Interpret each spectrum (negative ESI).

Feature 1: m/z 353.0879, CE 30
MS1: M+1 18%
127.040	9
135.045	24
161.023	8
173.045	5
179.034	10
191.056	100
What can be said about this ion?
Chlorogenic Acid, C16H18O9, [M-H]-, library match (level 2). SMILES O=C(C=Cc1ccc(O)c(O)c1)OC1CC(O)(C(=O)O)CC(O)C1O The isomer 1-Caffeoylquinic acid (O=C(C=Cc1ccc(O)c(O)c1)OC1(C(=O)O)CC(O)C(O)C(O)C1) fits about as well. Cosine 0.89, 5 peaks. RT = 4.1 min.
Peaks:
191.056 C7H11O6-
179.034 C9H7O4-
173.045 C7H9O5-
161.023 C9H5O3-
135.045 C8H7O2-

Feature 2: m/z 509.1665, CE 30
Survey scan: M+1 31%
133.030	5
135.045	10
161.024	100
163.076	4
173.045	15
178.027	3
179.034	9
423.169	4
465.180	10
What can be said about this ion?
C24H29O12-; most likely C24H30O12 as [M-H]-. No structure assigned. RT = 4.2 min.
Peaks:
179.034 C9H7O4-
173.045 C7H9O5-
163.076 C10H11O2-
161.024 C9H5O3-
135.045 C8H7O2-

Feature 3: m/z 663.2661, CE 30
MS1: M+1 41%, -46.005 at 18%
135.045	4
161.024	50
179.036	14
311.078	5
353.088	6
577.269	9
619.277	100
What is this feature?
Ion formula C33H43O14-; adduct and structure open. RT = 4.2 min.
Peaks:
619.277 C32H43O12- loss of CO2
353.088 C16H17O9-
311.078 C14H15O8-
179.036 C9H7O4-
161.024 C9H5O3-
135.045 C8H7O2-

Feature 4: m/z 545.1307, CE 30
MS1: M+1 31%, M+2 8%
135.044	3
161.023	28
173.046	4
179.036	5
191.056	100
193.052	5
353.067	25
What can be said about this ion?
Ion formula C26H25O13-; adduct and structure open. RT = 4.2 min.
Peaks:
353.067 C19H13O7-
191.056 C7H11O6-
173.046 C7H9O5-
161.023 C9H5O3-

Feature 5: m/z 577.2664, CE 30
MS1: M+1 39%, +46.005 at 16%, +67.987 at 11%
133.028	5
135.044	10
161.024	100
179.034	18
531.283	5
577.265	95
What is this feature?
C30H41O11-; most likely C30H42O11 as [M-H]-. No structure assigned. RT = 4.2 min.
Peaks:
577.265 precursor
179.034 C9H7O4-
161.024 C9H5O3-
135.044 C8H7O2-

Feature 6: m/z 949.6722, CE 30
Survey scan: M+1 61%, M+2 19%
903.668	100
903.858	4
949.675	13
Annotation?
No confident match or formula. RT = 4.3 min

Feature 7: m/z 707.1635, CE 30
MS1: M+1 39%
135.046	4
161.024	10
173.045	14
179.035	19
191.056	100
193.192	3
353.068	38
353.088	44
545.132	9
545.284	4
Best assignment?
Ion formula C35H31O16-; adduct and structure open. RT = 4.3 min.
Peaks:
545.132 C26H25O13-
353.088 C16H17O9-
353.068 C19H13O7-
191.056 C7H11O6-
179.035 C9H7O4-
173.045 C7H9O5-
161.024 C9H5O3-
135.046 C8H7O2-

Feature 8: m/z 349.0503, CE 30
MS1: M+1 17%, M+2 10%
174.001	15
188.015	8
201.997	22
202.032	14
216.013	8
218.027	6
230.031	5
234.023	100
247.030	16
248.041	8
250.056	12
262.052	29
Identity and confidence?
Unknown. RT = 4.3 min

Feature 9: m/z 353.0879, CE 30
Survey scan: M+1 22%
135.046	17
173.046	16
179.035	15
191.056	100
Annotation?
[M-H]- of C16H18O9: Chlorogenic Acid, O=C(C=Cc1ccc(O)c(O)c1)OC1CC(O)(C(=O)O)CC(O)C1O, or an isomer much like it. RT = 4.4 min.
Peaks:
191.056 C7H11O6-
179.035 C9H7O4-
173.046 C7H9O5-
Structure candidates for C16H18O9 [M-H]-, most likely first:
Chlorogenic Acid, O=C(C=Cc1ccc(O)c(O)c1)OC1CC(O)(C(=O)O)CC(O)C1O, p=0.42
Cryptochlorogenic acid, O=C(C=Cc1ccc(O)c(O)c1)OC1C(O)CC(O)(C(=O)O)CC1O, p=0.04
not listed, p=0.54

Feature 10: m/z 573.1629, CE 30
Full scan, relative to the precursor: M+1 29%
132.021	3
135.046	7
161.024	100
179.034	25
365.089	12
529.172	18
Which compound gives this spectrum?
C28H29O13-; most likely C28H30O13 as [M-H]-. No structure assigned. RT = 4.4 min.
Peaks:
529.172 C27H29O11- loss of CO2
365.089 C17H17O9-
179.034 C9H7O4-
161.024 C9H5O3-

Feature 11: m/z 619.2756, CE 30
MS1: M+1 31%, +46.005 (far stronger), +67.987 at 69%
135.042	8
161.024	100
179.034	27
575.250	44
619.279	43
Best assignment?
C32H43O12-; most likely C32H44O12 as [M-H]-. No structure assigned. RT = 4.4 min.
Peaks:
619.279 precursor
575.250 C30H39O11- loss of C2H4O
179.034 C9H7O4-
161.024 C9H5O3-

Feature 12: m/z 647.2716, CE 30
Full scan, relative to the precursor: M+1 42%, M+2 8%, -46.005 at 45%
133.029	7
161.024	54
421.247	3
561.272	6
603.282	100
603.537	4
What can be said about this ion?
Ion formula C33H43O13-; adduct and structure open. RT = 4.4 min.
Peaks:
603.282 C32H43O11- loss of CO2
561.272 C30H41O10- loss of C3H2O3
161.024 C9H5O3-
133.029 C8H5O2-

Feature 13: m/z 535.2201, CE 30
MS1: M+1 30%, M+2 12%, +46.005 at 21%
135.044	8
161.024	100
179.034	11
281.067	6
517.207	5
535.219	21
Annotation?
C27H35O11-; most likely C27H36O11 as [M-H]-. No structure assigned. RT = 4.4 min.
Peaks:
535.219 precursor
517.207 C27H33O10- loss of H2O
281.067 C13H13O7-
179.034 C9H7O4-
161.024 C9H5O3-
135.044 C8H7O2-

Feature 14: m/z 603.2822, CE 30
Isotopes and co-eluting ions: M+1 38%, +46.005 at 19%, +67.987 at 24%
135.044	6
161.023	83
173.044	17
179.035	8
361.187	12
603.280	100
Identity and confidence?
Ion formula C32H43O11-; adduct and structure open. This ion alone may not settle the call. RT = 4.5 min.
Peaks:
603.280 precursor
361.187 C17H29O8-
179.035 C9H7O4-
161.023 C9H5O3-
135.044 C8H7O2-

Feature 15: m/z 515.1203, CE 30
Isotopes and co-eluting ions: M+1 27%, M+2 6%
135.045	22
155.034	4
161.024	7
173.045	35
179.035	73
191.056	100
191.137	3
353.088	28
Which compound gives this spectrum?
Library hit: Isochlorogenic acid A; C25H24O12; [M-H]-; O=C(C=Cc1ccc(O)c(O)c1)OC1CC(O)(C(=O)O)CC(OC(=O)C=Cc2ccc(O)c(O)c2)C1O. Alternative with the same formula: 3,4-di-O-caffeoylquinic acid (O=C(C=Cc1ccc(O)c(O)c1)OC1CC(O)(C(=O)O)CC(O)C1OC(=O)C=Cc1ccc(O)c(O)c1). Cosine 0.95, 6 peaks. RT = 4.5 min.
Peaks:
353.088 C16H17O9-
191.056 C7H11O6-
179.035 C9H7O4-
173.045 C7H9O5-
161.024 C9H5O3-
135.045 C8H7O2-

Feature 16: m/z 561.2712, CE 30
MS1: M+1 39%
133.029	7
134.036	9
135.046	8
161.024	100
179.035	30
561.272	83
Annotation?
C30H41O10-; most likely C30H42O10 as [M-H]-. No structure assigned. RT = 4.6 min.
Peaks:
561.272 precursor
179.035 C9H7O4-
161.024 C9H5O3-
135.046 C8H7O2-
133.029 C8H5O2-

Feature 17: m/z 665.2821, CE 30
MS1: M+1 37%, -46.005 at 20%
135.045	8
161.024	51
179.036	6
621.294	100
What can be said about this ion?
Ion formula C33H45O14-; adduct and structure open. Class: Prenol lipids. RT = 4.6 min.
Peaks:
621.294 C32H45O12- loss of CO2
161.024 C9H5O3-
135.045 C8H7O2-

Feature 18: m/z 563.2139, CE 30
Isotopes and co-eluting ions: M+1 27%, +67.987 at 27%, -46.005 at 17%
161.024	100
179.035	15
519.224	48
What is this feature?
Ion formula C28H35O12-; adduct and structure open. RT = 4.6 min.
Peaks:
519.224 C27H35O10- loss of CO2
179.035 C9H7O4-
161.024 C9H5O3-

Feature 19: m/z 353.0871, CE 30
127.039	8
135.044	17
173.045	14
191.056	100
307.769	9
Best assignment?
[M-H]- of C16H18O9: Chlorogenic Acid, O=C(C=Cc1ccc(O)c(O)c1)OC1CC(O)(C(=O)O)CC(O)C1O, or an isomer much like it. RT = 4.7 min.
Peaks:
191.056 C7H11O6-
173.045 C7H9O5-
135.044 C8H7O2-
127.039 C6H7O3-
Structure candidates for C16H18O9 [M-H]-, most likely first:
Chlorogenic Acid, O=C(C=Cc1ccc(O)c(O)c1)OC1CC(O)(C(=O)O)CC(O)C1O, p=0.44
not listed, p=0.56

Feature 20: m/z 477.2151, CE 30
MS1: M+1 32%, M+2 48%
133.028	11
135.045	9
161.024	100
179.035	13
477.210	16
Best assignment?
C25H33O9-; most likely C25H34O9 as [M-H]-. No structure assigned. RT = 4.7 min.
Peaks:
477.210 precursor
179.035 C9H7O4-
161.024 C9H5O3-
135.045 C8H7O2-

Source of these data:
Organism: Ipomoea batatas
Instrument: Shimadzu LCMS-9030
Preparation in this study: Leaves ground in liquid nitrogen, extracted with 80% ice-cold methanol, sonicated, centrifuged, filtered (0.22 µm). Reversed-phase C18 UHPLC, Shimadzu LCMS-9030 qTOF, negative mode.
Sample: method: reversed-phase C18, negative mode, Shimadzu LCMS-9030 qTOF; material: leaves; extract: 80% methanol; strain: Jane
Dataset: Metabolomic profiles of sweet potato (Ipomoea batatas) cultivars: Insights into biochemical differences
